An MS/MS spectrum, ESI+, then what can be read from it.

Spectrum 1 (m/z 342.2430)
214.1590[0.10] C15H20N+ / 229.1226[0.02] C15H17O2+ / 229.1827[0.32] C16H23N+• / 247.1330[0.03] / 261.1486[0.02] / 275.1277[0.02] / 279.1593[0.01] / 286.1987[0.02] / 289.1435[0.02] / 293.1385[0.02] / 293.2061[0.03] / 302.2116[0.06] C19H28NO2+ / 302.7137[0.02] / 307.1539[0.03] / 325.1644[0.02] / 342.2428[1.00] precursor
Call: The ion is C22H32NO2+. Confidence 0.91. Eluted at 7.1 min.

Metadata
Instrument: Q Exactive
Preparation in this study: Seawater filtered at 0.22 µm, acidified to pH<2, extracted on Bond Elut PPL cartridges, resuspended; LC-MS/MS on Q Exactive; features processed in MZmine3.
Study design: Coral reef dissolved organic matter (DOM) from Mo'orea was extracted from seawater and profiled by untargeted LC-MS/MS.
Method: Q Exactive LC-MS/MS, PPL extract
Run type: standard
Project: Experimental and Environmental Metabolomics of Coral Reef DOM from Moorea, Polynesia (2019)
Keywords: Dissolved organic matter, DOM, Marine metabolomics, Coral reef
